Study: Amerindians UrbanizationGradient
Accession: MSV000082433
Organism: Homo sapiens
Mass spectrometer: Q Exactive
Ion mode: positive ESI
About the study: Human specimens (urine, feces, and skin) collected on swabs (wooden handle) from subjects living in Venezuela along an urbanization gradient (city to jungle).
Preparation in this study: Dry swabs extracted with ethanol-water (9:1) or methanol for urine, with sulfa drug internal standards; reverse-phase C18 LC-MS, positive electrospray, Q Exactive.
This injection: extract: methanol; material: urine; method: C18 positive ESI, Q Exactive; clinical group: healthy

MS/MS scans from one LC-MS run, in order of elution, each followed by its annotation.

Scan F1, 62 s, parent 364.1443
233.107;100(C16H13N2+ (loss of C8H5NO)) 232.100;51(C16H12N2+•) 247.087;50(C16H11N2O+ (loss of C8H7N)) 132.045;18(C8H6NO+) 364.144;12(C24H18N3O+ (precursor)) 234.111;8
271.087;4 100.076;4 248.090;4 346.133;3
Annotation: Likely formula C24H17N3O ([M+H]+, ion C24H18N3O+). (p = 0.99)

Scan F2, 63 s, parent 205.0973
188.071;100(C11H10NO2+ (loss of NH3)) 146.060;78(C9H8NO+ (loss of C2H5NO)) 178.050;21 144.081;13(C10H10N+ (loss of CH3NO2)) 159.092;9(C10H11N2+ (loss of CH2O2)) 118.065;8(C8H8N+ (loss of C3H5NO2))
132.081;4(C9H10N+ (loss of C2H3NO2)) 170.060;4(C11H8NO+ (loss of H2O + NH3)) 189.074;4 129.055;3
Annotation: Putatively Tryptophan (C11H12N2O2, [M+H]+): c1(CC(N)C(=O)O)c[nH]c2ccccc12 The spectrum does not separate it from O=C(O)CNCc1c[nH]c2ccccc12.

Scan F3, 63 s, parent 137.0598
109.065;100(C7H9O+ (loss of CO)) 81.070;88(C6H9+ (loss of C2O2)) 91.054;74(C7H7+ (loss of CH2O2)) 137.060;50(C8H9O2+ (precursor)) 79.055;25(C6H7+ (loss of C2H2O2)) 119.049;22(C8H7O+ (loss of H2O))
67.055;19(C5H7+ (loss of C3H2O2)) 93.070;17(C7H9+ (loss of CO2)) 120.045;14 95.049;12(C6H7O+ (loss of C2H2O))
Annotation: Ion formula C8H9O2+; adduct and structure open. (p = 1.00)

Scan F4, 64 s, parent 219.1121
175.123;100(C11H15N2+ (loss of CO2)) 158.097;57(C11H12N+ (loss of CH3NO2)) 219.114;29(C12H15N2O2+ (precursor)) 94.065;22(C6H8N+ (loss of C6H7NO2)) 72.081;22(C4H10N+ (loss of C8H5NO2)) 70.065;21(C4H8N+ (loss of C8H7NO2))
137.096;18(C9H13O+ (loss of C3H2N2O)) 165.091;17(C10H13O2+ (loss of C2H2N2)) 100.076;17(C5H10NO+ (loss of C7H5NO)) 183.102;13
Annotation: Ion formula C12H15N2O2+; adduct and structure open. (p = 0.96)

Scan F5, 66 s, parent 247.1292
86.097;100(C5H12N+ (loss of C5H7NO5)) 201.123;69(C9H17N2O3+ (loss of CH2O2)) 132.102;44(C6H14NO2+ (loss of C4H5NO3)) 70.029;29(C3H4NO+ (loss of C7H15NO4)) 91.054;21(C7H7+ (loss of C3H12N2O5)) 231.069;19
247.127;17(C10H19N2O5+ (precursor)) 74.024;17(C2H4NO2+ (loss of C8H15NO3)) 107.049;16(C7H7O+ (loss of C3H12N2O4)) 129.066;16(C5H9N2O2+ (loss of C5H10O3))
Annotation: Likely formula C10H18N2O5 ([M+H]+, ion C10H19N2O5+). (p = 0.94).
Chance of each structure for C10H18N2O5 [M+H]+: beta-Aspartylleucine, CC(C)CC(NC(=O)CC(N)C(=O)O)C(=O)O: 0.43 | Asp-Ile, CCC(C)C(NC(=O)C(N)CC(=O)O)C(=O)O: 0.03 | something else: 0.54

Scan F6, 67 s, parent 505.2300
172.097;100(C8H14NO3+) 137.060;75(C8H9O2+) 301.139;74(C13H21N2O6+) 130.050;67(C5H8NO3+) 283.129;56(C13H19N2O5+) 84.045;55(C4H6NO+)
129.066;51(C5H9N2O2+) 188.071;50(C11H10NO2+) 265.118;38(C13H17N2O4+) 154.086;38(C8H12NO2+)
Annotation: Likely formula C24H32N4O8 ([M+H]+, ion C24H33N4O8+). (p = 0.96)

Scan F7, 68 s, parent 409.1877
188.071;100(C11H10NO2+) 205.097;28(C11H13N2O2+) 146.060;18(C9H8NO+) 189.074;5 159.092;3 144.081;3
Annotation: Ion formula C22H25N4O4+; adduct and structure open. (p = 0.99).
Chance of each structure for C11H12N2O2 [2M+H]+: Tryptophan, NC(Cc1c[nH]c2ccccc12)C(=O)O: 0.30 | something else: 0.70

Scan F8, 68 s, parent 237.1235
175.123;100(C11H15N2+ (loss of CH2O3)) 148.112;97(C10H14N+ (loss of C2H3NO3)) 158.097;19(C11H12N+ (loss of CH5NO3)) 84.081;17(C5H10N+ (loss of C7H7NO3)) 130.050;14(C5H8NO3+ (loss of C7H9N)) 190.123;10
131.053;10 94.065;9(C6H8N+ (loss of C6H9NO3)) 176.107;7(C11H14NO+ (loss of CH3NO2)) 177.058;7
Annotation: Ion formula C12H17N2O3+; adduct and structure open. (p = 1.00).
Chance of each structure for C12H18N2O4 [M+H-H2O]+: pyrraline, NC(CCCCn1c(C=O)ccc1CO)C(=O)O: 0.25 | something else: 0.75

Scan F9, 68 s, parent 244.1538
85.029;100(C4H5O2+ (loss of C8H17NO2)) 185.081;29(C9H13O4+ (loss of C3H9N)) 244.154;26(C12H22NO4+ (precursor)) 83.049;14(C5H7O+ (loss of C7H15NO3)) 164.071;8(C9H10NO2+ (loss of C3H12O2)) 109.029;8(C6H5O2+ (loss of C6H17NO2))
84.081;7(C5H10N+ (loss of C7H12O4)) 198.113;5(C10H16NO3+ (loss of C2H6O)) 60.081;5(C3H10N+ (loss of C9H12O4)) 101.060;5(C5H9O2+ (loss of C7H13NO2))
Annotation: acylcarnitine; CAR 5:1; C12H21NO4; [M+H]+.

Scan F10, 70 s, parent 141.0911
95.086;100(C7H11+ (loss of CH2O2)) 81.070;54(C6H9+ (loss of C2H4O2)) 71.049;41(C4H7O+ (loss of C4H6O)) 67.055;24(C5H7+ (loss of C3H6O2)) 99.081;14(C6H11O+ (loss of C2H2O)) 123.080;12(C8H11O+ (loss of H2O))
97.065;12(C6H9O+ (loss of C2H4O)) 99.044;11(C5H7O2+ (loss of C3H6)) 95.049;10(C6H7O+ (loss of C2H6O)) 141.091;10(C8H13O2+ (precursor))
Annotation: Ion formula C8H13O2+; adduct and structure open. (p = 1.00)

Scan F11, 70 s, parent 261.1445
86.097;100(C5H12N+ (loss of C6H9NO5)) 132.102;63(C6H14NO2+ (loss of C5H7NO3)) 84.045;33(C4H6NO+ (loss of C7H15NO4)) 198.113;17(C10H16NO3+ (loss of CH5NO2)) 130.050;16(C5H8NO3+ (loss of C6H13NO2)) 261.145;14(C11H21N2O5+ (precursor))
244.118;13(C11H18NO5+ (loss of NH3)) 170.118;4(C9H16NO2+ (loss of C2H5NO3)) 69.070;3 84.081;3
Annotation: C11H20N2O5, seen as [M+H]+. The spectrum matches gamma-Glutamylleucine, CC(C)CC(NC(=O)CCC(N)C(=O)O)C(=O)O (MSI level 2). A positional isomer or stereoisomer could give the same spectrum.

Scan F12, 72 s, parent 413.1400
136.062;100(C5H6N5+) 162.041;83(C6H4N5O+) 281.099;70(C10H13N6O4+ (loss of C5H8O4)) 120.066;20(C4H10NO3+) 200.072;13 188.071;6
213.124;6 161.063;6 100.076;5 70.065;4
Annotation: [M+H]+ of C15H20N6O8. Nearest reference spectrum N6-Threonylcarbamoyladenosine, CC(O)C(NC(=O)Nc1ncnc2c1ncn2C1OC(CO)C(O)C1O)C(=O)O; the fit is partial, so an isomer is as likely.

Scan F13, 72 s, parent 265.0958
132.045;100(C8H6NO+ (loss of C8H7NO)) 247.087;78(C16H11N2O+ (loss of H2O)) 130.050;45 162.055;35(C9H8NO2+ (loss of C7H5N)) 120.045;32(C7H6NO+ (loss of C9H7NO)) 265.096;24(C16H13N2O2+ (precursor))
134.060;17(C8H8NO+ (loss of C8H5NO)) 84.045;9(C4H6NO+ (loss of C12H7NO)) 91.054;8(C7H7+ (loss of C9H6N2O2)) 190.050;8
Annotation: Likely formula C16H12N2O2 ([M+H]+, ion C16H13N2O2+). (p = 0.99).
Chance of each structure for C16H12N2O2 [M+H]+: 2-(3-oxo-1,2-dihydroindol-2-yl)-1,2-dihydroindol-3-one, O=C1c2ccccc2NC1C1Nc2ccccc2C1=O: 0.11 | 1-(3-oxo-1,2-dihydroindol-2-yl)-2H-indol-3-one, O=C1CN(C2Nc3ccccc3C2=O)c2ccccc21: 0.03 | something else: 0.86

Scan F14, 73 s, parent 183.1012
109.029;100(C6H5O2+ (loss of C4H10O)) 137.060;71(C8H9O2+ (loss of C2H6O)) 137.096;46(C9H13O+ (loss of CH2O2)) 165.091;37(C10H13O2+ (loss of H2O)) 123.081;36(C8H11O+ (loss of C2H4O2)) 136.059;28
165.055;27 119.086;19(C9H11+ (loss of CH2O2 + H2O)) 95.086;18(C7H11+ (loss of C3H4O3)) 183.101;16(C10H15O3+ (precursor))
Annotation: Ion formula C10H15O3+; adduct and structure open. (p = 0.99)

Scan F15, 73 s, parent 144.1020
112.076;100(C6H10NO+ (loss of CH4O)) 144.102;64(C7H14NO2+ (precursor)) 84.081;33(C5H10N+ (loss of C2H4O2)) 72.081;32(C4H10N+ (loss of C3H4O2)) 71.049;31(C4H7O+ (loss of C3H7NO)) 84.045;26(C4H6NO+ (loss of C3H8O))
55.055;13(C4H7+ (loss of C3H7NO2)) 84.960;13 79.055;9(C6H7+ (loss of CH7NO2)) 97.065;8(C6H9O+ (loss of CH5NO))
Annotation: Ion formula probably C7H14NO2+. (p = 0.81)

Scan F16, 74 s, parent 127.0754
81.070;100(C6H9+ (loss of CH2O2)) 85.065;69(C5H9O+ (loss of C2H2O)) 67.055;46(C5H7+ (loss of C2H4O2)) 127.075;36(C7H11O2+ (precursor)) 109.065;24(C7H9O+ (loss of H2O)) 99.044;17(C5H7O2+ (loss of C2H4))
79.054;14(C6H7+ (loss of CH4O2)) 81.034;11(C5H5O+ (loss of C2H6O)) 71.049;6(C4H7O+ (loss of C3H4O)) 109.029;5
Annotation: Ion formula C7H11O2+; adduct and structure open. (p = 1.00)

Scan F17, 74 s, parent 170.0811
95.049;100(C6H7O+ (loss of C2H5NO2)) 124.076;17(C7H10NO+ (loss of CH2O2)) 95.013;12(C5H3O2+ (loss of C3H9NO)) 125.060;11(C7H9O2+ (loss of CH3NO)) 79.054;9(C6H7+ (loss of C2H5NO3)) 81.034;9(C5H5O+ (loss of C3H7NO2))
170.081;9(C8H12NO3+ (precursor)) 152.034;9 67.055;7(C5H7+ (loss of C3H5NO3)) 107.049;7(C7H7O+ (loss of CH5NO2))
Annotation: Likely formula C8H11NO3 ([M+H]+, ion C8H12NO3+). (p = 0.82).
Chance of each structure for C8H11NO3 [M+H]+: 2-[[(2E,4E)-hexa-2,4-dienoyl]amino]acetic acid, CC=CC=CC(=O)NCC(=O)O (in silico): 0.15 | something else: 0.85

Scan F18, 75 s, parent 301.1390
130.050;100(C5H8NO3+ (loss of C8H13NO3)) 137.060;94(C8H9O2+ (loss of C5H12N2O4)) 84.045;72(C4H6NO+) 172.097;72(C8H14NO3+ (loss of C5H7NO3)) 129.066;52(C5H9N2O2+ (loss of C8H12O4)) 85.029;51(C4H5O2+)
154.086;44(C8H12NO2+ (loss of C5H9NO4)) 109.065;38(C7H9O+ (loss of C6H12N2O5)) 147.077;35(C5H11N2O3+ (loss of C8H10O3)) 127.076;33(C7H11O2+ (loss of C6H10N2O4))
Annotation: Likely formula C13H20N2O6 ([M+H]+, ion C13H21N2O6+). (p = 0.94)

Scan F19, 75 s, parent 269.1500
130.050;100(C5H8NO3+ (loss of C8H13NO)) 269.150;64(C13H21N2O4+ (precursor)) 164.107;56(C10H14NO+ (loss of C3H7NO3)) 84.045;41(C4H6NO+ (loss of C9H15NO3)) 123.081;40(C8H11O+ (loss of C5H10N2O3)) 95.086;38(C7H11+ (loss of C6H10N2O4))
84.081;34(C5H10N+ (loss of C8H11NO4)) 129.066;26(C5H9N2O2+ (loss of C8H12O2)) 123.044;25(C7H7O2+ (loss of C6H14N2O2)) 95.049;24(C6H7O+ (loss of C7H14N2O3))
Annotation: Likely formula C13H20N2O4 ([M+H]+, ion C13H21N2O4+). Class: Carboxylic acids and derivatives. (p = 0.86)

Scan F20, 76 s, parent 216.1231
198.113;100(C10H16NO3+ (loss of H2O)) 137.060;73(C8H9O2+ (loss of C2H9NO2)) 151.076;66(C9H11O2+ (loss of CH7NO2)) 170.118;59(C9H16NO2+ (loss of CH2O2)) 155.070;57(C8H11O3+ (loss of C2H7NO)) 95.086;47(C7H11+ (loss of C3H7NO4))
99.081;42(C6H11O+ (loss of C4H7NO3)) 152.107;38(C9H14NO+ (loss of CH2O2 + H2O)) 109.065;38(C7H9O+ (loss of C3H9NO3)) 180.102;36(C10H14NO2+ (loss of 2 H2O))
Annotation: Ion formula C10H18NO4+; adduct and structure open. (p = 0.99)

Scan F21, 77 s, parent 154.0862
108.081;100(C7H10N+ (loss of CH2O2)) 93.070;94(C7H9+ (loss of CH3NO2)) 154.086;83(C8H12NO2+ (precursor)) 124.076;70(C7H10NO+ (loss of CH2O)) 81.070;62(C6H9+ (loss of C2H3NO2)) 109.065;49(C7H9O+ (loss of CH3NO))
107.086;41 136.076;40(C8H10NO+ (loss of H2O)) 111.044;39(C6H7O2+ (loss of C2H5N)) 79.055;31(C6H7+ (loss of C2H5NO2))
Annotation: Ion formula probably C8H12NO2+. (p = 0.89) May be an in-source fragment of F18.

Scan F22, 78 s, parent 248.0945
231.069;100(C10H15O4S+ (loss of NH3)) 107.049;95(C7H7O+ (loss of C3H11NO3S)) 171.065;66(C8H11O4+ (loss of C2H7NS)) 135.044;51(C8H7O2+ (loss of C2H11NO2S)) 86.097;40 153.055;35(C8H9O3+ (loss of C2H9NOS))
132.102;25 201.123;23 88.039;21 83.049;20(C5H7O+ (loss of C5H11NO3S))
Annotation: Ion formula C10H18NO4S+; adduct and structure open. (p = 0.97)

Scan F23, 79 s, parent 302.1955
85.029;100(C4H5O2+) 302.195;88(C15H28NO5+ (precursor)) 102.091;31(C5H12NO+) 95.086;21(C7H11+) 123.081;20(C8H11O+ (loss of C7H17NO4)) 81.070;19(C6H9+)
60.081;16(C3H10N+) 141.091;10(C8H13O2+ (loss of C7H15NO3)) 130.050;9(C5H8NO3+ (loss of C10H20O2)) 123.117;9(C9H15+ (loss of C6H13NO5))
Annotation: Level 3: CAR 8:1;O | C15H27NO5 | [M+H]+.

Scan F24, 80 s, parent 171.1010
95.049;100(C6H7O+ (loss of C3H8O2)) 107.086;17(C8H11+ (loss of CH2O2 + H2O)) 96.053;13 93.070;13(C7H9+ (loss of C2H6O3)) 79.055;10(C6H7+ (loss of C3H8O3)) 135.081;10(C9H11O+ (loss of 2 H2O))
125.060;10(C7H9O2+ (loss of C2H6O)) 153.091;9(C9H13O2+ (loss of H2O)) 111.081;9(C7H11O+ (loss of C2H4O2)) 125.096;9(C8H13O+ (loss of CH2O2))
Annotation: Ion formula C9H15O3+; adduct and structure open. (p = 1.00).
Chance of each structure for C9H14O3 [M+H]+: nonane-2,5,8-trione, CC(=O)CCC(=O)CCC(C)=O: 0.10 | something else: 0.90

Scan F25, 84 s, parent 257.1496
130.050;100(C5H8NO3+ (loss of C7H13NO)) 111.081;100(C7H11O+ (loss of C5H10N2O3)) 147.077;52(C5H11N2O3+ (loss of C7H10O)) 129.066;43(C5H9N2O2+ (loss of C7H12O2)) 84.045;38(C4H6NO+ (loss of C8H15NO3)) 112.051;27
83.086;23(C6H11+ (loss of C6H10N2O4)) 128.107;22(C7H14NO+ (loss of C5H7NO3)) 101.071;21(C4H9N2O+ (loss of C8H12O3)) 55.055;14(C4H7+)
Annotation: Ion formula C12H21N2O4+; adduct and structure open. Class: Carboxylic acids and derivatives. (p = 1.00)

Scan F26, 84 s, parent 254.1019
208.097;100(C11H14NO3+ (loss of CH2O2)) 136.076;72(C8H10NO+ (loss of C4H6O4)) 254.100;44(C12H16NO5+ (precursor)) 237.076;44(C12H13O5+ (loss of NH3)) 191.070;39(C11H11O3+ (loss of CH5NO2)) 209.128;33
195.065;30(C10H11O4+ (loss of C2H5NO)) 209.096;30 137.060;26(C8H9O2+ (loss of C4H7NO3)) 123.044;24(C7H7O2+ (loss of C5H9NO3))
Annotation: Ion formula C12H16NO5+; adduct and structure open. (p = 1.00)

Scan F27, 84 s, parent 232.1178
154.086;100(C8H12NO2+ (loss of C2H6O3)) 130.050;97(C5H8NO3+ (loss of C5H10O2)) 148.061;90(C5H10NO4+ (loss of C5H8O)) 57.070;58(C4H9+ (loss of C6H9NO5)) 85.029;52(C4H5O2+ (loss of C6H13NO3)) 84.045;40(C4H6NO+ (loss of C6H12O4))
172.097;39(C8H14NO3+ (loss of C2H4O2)) 86.097;36(C5H12N+ (loss of C5H6O5)) 107.049;36(C7H7O+ (loss of C3H11NO4)) 102.055;31(C4H8NO2+ (loss of C6H10O3))
Annotation: Likely formula C10H17NO5 ([M+H]+, ion C10H18NO5+). Class: Carboxylic acids and derivatives. (p = 0.97).
Chance of each structure for C10H17NO5 [M+H]+: CC(C)CC(=O)NC(CCC(=O)O)C(=O)O: 0.10 | 2-(2-methylbutanoylamino)pentanedioic acid, CCC(C)C(=O)NC(CCC(=O)O)C(=O)O: 0.03 | something else: 0.87

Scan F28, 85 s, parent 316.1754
85.029;100(C4H5O2+) 316.176;80(C15H26NO6+ (precursor)) 137.060;45(C8H9O2+ (loss of C7H17NO4)) 155.070;24(C8H11O3+ (loss of C7H15NO3)) 60.081;20(C3H10N+) 109.065;19(C7H9O+)
257.102;12(C12H17O6+ (loss of C3H9N)) 211.097;11(C11H15O4+ (loss of C4H11NO2)) 81.070;9(C6H9+) 173.081;9(C8H13O4+ (loss of C7H13NO2))
Annotation: [M+H]+ of CAR 8:2;O2, C15H25NO6 (rule-based lipid annotation). The places of the oxygens and of any double bond are not determined.

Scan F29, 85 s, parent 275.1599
111.081;100(C7H11O+ (loss of C5H12N2O4)) 130.050;71(C5H8NO3+ (loss of C7H15NO2)) 147.077;49(C5H11N2O3+ (loss of C7H12O2)) 129.066;43(C5H9N2O2+ (loss of C7H14O3)) 84.045;23(C4H6NO+ (loss of C8H17NO4)) 257.150;21(C12H21N2O4+ (loss of H2O))
101.071;20(C4H9N2O+ (loss of C8H14O4)) 128.107;18(C7H14NO+ (loss of C5H9NO4)) 85.029;15(C4H5O2+ (loss of C8H18N2O3)) 83.086;15(C6H11+ (loss of C6H12N2O5))
Annotation: Likely formula C12H22N2O5 ([M+H]+, ion C12H23N2O5+). Class: Carboxylic acids and derivatives. (p = 0.99).
Chance of each structure for C12H22N2O5 [M+H]+: N(2)-(3-hydroxy-3-methylhexanoyl)-glutamine, CCCC(C)(O)CC(=O)NC(CCC(N)=O)C(=O)O: 0.30 | 5-amino-2-(3-hydroxyheptanoylamino)-5-oxopentanoic acid, CCCCC(O)CC(=O)NC(CCC(N)=O)C(=O)O (in silico): 0.03 | something else: 0.67

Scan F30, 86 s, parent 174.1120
90.055;100(C3H8NO2+ (loss of C5H8O)) 85.065;47(C5H9O+ (loss of C3H7NO2)) 57.070;41(C4H9+ (loss of C4H7NO3)) 134.060;26 156.102;25(C8H14NO2+ (loss of H2O)) 146.060;21
109.065;20(C7H9O+ (loss of CH7NO2)) 100.076;19(C5H10NO+ (loss of C3H6O2)) 95.086;18(C7H11+ (loss of CH5NO3)) 81.070;16(C6H9+ (loss of C2H7NO3))
Annotation: Likely formula C8H15NO3 ([M+H]+, ion C8H16NO3+). (p = 0.98)

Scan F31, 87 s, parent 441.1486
130.050;100(C5H8NO3+) 84.045;47(C4H6NO+) 136.076;46(C8H10NO+) 288.071;30(C11H14NO8+ (loss of C8H11NO2)) 129.066;29(C5H9N2O2+) 247.108;19(C13H15N2O3+ (loss of C6H10O7))
265.120;18(C13H17N2O4+ (loss of C6H8O6)) 91.054;15(C7H7+) 188.071;11(C11H10NO2+) 141.018;10(C6H5O4+)
Annotation: Likely formula C19H24N2O10 ([M+H]+, ion C19H25N2O10+). (p = 0.98).
Chance of each structure for C19H24N2O10 [M+H]+: NC(=O)CCC(NC(=O)Cc1ccccc1)C(=O)OC1OC(C(=O)O)C(O)C(O)C1O (in silico): 0.13 | something else: 0.87

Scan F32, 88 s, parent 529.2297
130.050;100(C5H8NO3+) 265.118;27(C13H17N2O4+) 129.066;15(C5H9N2O2+) 136.076;15(C8H10NO+) 84.045;13(C4H6NO+) 147.076;13(C5H11N2O3+)
91.054;9(C7H7+) 248.092;8(C13H14NO4+) 247.108;5(C13H15N2O3+) 101.071;3
Annotation: Ion formula C26H33N4O8+; adduct and structure open. (p = 1.00).
Chance of each structure for C13H16N2O4 [2M+H]+: Phenylacetylglutamine, NC(=O)CCC(NC(=O)Cc1ccccc1)C(=O)O: 0.30 | something else: 0.70

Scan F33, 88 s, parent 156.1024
156.102;100(C8H14NO2+ (precursor)) 138.091;82(C8H12NO+ (loss of H2O)) 126.091;39(C7H12NO+ (loss of CH2O)) 110.060;25(C6H8NO+ (loss of C2H6O)) 110.097;18(C7H12N+ (loss of CH2O2)) 95.086;15(C7H11+ (loss of CH3NO2))
96.045;15(C5H6NO+ (loss of C3H8O)) 97.065;12(C6H9O+ (loss of C2H5NO)) 96.081;11(C6H10N+ (loss of C2H4O2)) 93.070;10(C7H9+ (loss of CH5NO2))
Annotation: Ion formula C8H14NO2+; adduct and structure open. (p = 0.99) Possibly an in-source product of F30.

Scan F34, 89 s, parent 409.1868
188.071;100(C11H10NO2+) 205.097;27(C11H13N2O2+) 146.060;18(C9H8NO+) 100.076;17(C5H10NO+) 169.134;12(C9H17N2O+) 391.223;5
189.074;5 159.092;3 144.081;3 279.101;2
Annotation: Ion formula C22H25N4O4+; adduct and structure open. (p = 0.99).
Chance of each structure for C11H12N2O2 [2M+H]+: Tryptophan, NC(Cc1c[nH]c2ccccc12)C(=O)O: 0.30 | something else: 0.70

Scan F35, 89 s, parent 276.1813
85.029;100(C4H5O2+ (loss of C9H21NO3)) 276.180;64(C13H26NO5+ (precursor)) 111.081;21(C7H11O+ (loss of C6H15NO4)) 130.050;16(C5H8NO3+ (loss of C8H18O2)) 60.081;12(C3H10N+) 145.050;12(C6H9O4+ (loss of C7H17NO))
147.077;10 128.071;10(C6H10NO2+ (loss of C7H16O3)) 129.066;9 217.107;9(C10H17O5+ (loss of C3H9N))
Annotation: Level 3: CAR 6:0;O | C13H25NO5 | [M+H]+.

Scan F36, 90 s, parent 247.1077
136.076;100(C8H10NO+ (loss of C5H5NO2)) 84.045;81(C4H6NO+ (loss of C9H9NO2)) 130.050;70(C5H8NO3+ (loss of C8H7N)) 91.054;46(C7H7+ (loss of C6H8N2O3)) 129.066;14(C5H9N2O2+ (loss of C8H6O)) 102.055;12(C4H8NO2+ (loss of C9H7NO))
83.061;8(C4H7N2+ (loss of C9H8O3)) 101.071;7(C4H9N2O+ (loss of C9H6O2)) 188.071;5(C11H10NO2+ (loss of C2H5NO)) 137.079;3
Annotation: Ion formula C13H15N2O3+; adduct and structure open. (p = 1.00)

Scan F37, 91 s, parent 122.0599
105.034;100(C7H5O+ (loss of NH3)) 79.055;89(C6H7+ (loss of HNCO)) 122.060;89(C7H8NO+ (precursor)) 95.049;30(C6H7O+ (loss of HCN)) 67.055;19(C5H7+ (loss of C2HNO)) 76.022;8
81.070;7 95.086;7 79.018;6(C5H3O+ (loss of C2H5N)) 93.070;6
Annotation: Ion formula C7H8NO+; adduct and structure open. (p = 1.00)

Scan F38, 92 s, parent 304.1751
304.175;100(C14H26NO6+ (precursor)) 85.029;98(C4H5O2+) 125.060;62(C7H9O2+ (loss of C7H17NO4)) 143.070;47(C7H11O3+ (loss of C7H15NO3)) 60.081;26(C3H10N+) 227.092;23(C11H15O5+ (loss of C3H11NO))
245.102;20(C11H17O6+ (loss of C3H9N)) 161.081;17(C7H13O4+ (loss of C7H13NO2)) 115.075;11(C6H11O2+ (loss of C8H15NO4)) 97.065;7(C6H9O+)
Annotation: Fragments are those of a acylcarnitine. Mass fits CAR 7:1;O2, C14H25NO6, as [M+H]+. The places of the oxygens and of any double bond are not determined.
